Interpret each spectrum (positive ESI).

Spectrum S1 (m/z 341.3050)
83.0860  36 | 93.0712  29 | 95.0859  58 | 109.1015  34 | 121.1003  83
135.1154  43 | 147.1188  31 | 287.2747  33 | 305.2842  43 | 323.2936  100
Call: Ion C21H41O3+, likely [M+H]+ of C21H40O3; structure open. Retention time: 6.7 min.
Possible structures for C21H40O3 [M+H]+ (probability): henicosa-12,15-diene-1,2,4-triol, CCCCCC=CCC=CCCCCCCCC(O)CC(O)CO (0.27); henicosa-12,15-diene-1,2,3-triol, CCCCCC=CCC=CCCCCCCCCC(O)C(O)CO (0.05); other (0.68)
Annotated peaks: m/z 83.0860 C6H11+; m/z 95.0859 C7H11+; m/z 109.1015 C8H13+; m/z 121.1003 C9H13+; m/z 305.2842 C21H37O+ (2 H2O lost); m/z 323.2936 C21H39O2+ (H2O lost)

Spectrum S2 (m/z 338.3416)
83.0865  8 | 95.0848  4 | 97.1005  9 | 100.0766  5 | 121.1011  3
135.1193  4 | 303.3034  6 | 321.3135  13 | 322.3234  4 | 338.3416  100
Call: Ion C22H44NO+, likely [M+H]+ of C22H43NO; structure open. Retention time: 8.4 min.
Annotated peaks: m/z 95.0848 C7H11+; m/z 97.1005 C7H13+; m/z 121.1011 C9H13+; m/z 303.3034 C22H39+ (H2O + NH3 lost); m/z 321.3135 C22H41O+ (NH3 lost); m/z 338.3416 precursor

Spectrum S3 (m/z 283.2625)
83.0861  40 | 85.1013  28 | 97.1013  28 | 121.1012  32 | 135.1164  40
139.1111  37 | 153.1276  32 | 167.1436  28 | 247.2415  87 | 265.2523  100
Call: Ion formula C18H35O2+; adduct and structure open. Retention time: 6.5 min.
Annotated peaks: m/z 83.0861 C6H11+; m/z 85.1013 C6H13+; m/z 97.1013 C7H13+; m/z 121.1012 C9H13+; m/z 135.1164 C10H15+; m/z 139.1111 C9H15O+; m/z 153.1276 C10H17O+; m/z 167.1436 C11H19O+; m/z 247.2415 C18H31+ (2 H2O lost); m/z 265.2523 C18H33O+ (H2O lost)

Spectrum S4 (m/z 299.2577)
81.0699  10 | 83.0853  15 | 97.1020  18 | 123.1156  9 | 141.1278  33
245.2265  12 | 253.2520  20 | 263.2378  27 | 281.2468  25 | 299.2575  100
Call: Ion formula C18H35O3+; adduct and structure open. Retention time: 6.7 min.
Annotated peaks: m/z 81.0699 C6H9+; m/z 83.0853 C6H11+; m/z 97.1020 C7H13+; m/z 123.1156 C9H15+; m/z 141.1278 C9H17O+; m/z 245.2265 C18H29+ (3 H2O lost); m/z 253.2520 C17H33O+ (CH2O2 lost); m/z 263.2378 C18H31O+ (2 H2O lost); m/z 281.2468 C18H33O2+ (H2O lost); m/z 299.2575 precursor

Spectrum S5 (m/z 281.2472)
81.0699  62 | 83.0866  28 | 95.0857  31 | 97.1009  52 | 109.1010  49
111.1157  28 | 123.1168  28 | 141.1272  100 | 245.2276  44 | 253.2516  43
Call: Ion formula C18H33O2+; adduct and structure open. Possibly an in-source product of S4. Retention time: 6.7 min.
Annotated peaks: m/z 81.0699 C6H9+; m/z 95.0857 C7H11+; m/z 97.1009 C7H13+; m/z 109.1010 C8H13+; m/z 111.1157 C8H15+; m/z 123.1168 C9H15+; m/z 141.1272 C9H17O+; m/z 253.2516 C17H33O+ (CO lost)

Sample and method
Organism or sample type: Homo sapiens
Acquired on: maXis
Study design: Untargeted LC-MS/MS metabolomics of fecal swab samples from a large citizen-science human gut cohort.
Sample metadata: extract: 90% ethanol, resuspended in 50% methanol; clinical group: healthy; material: feces
Data set: AmericanGut3K dataset
Tags: Fecal
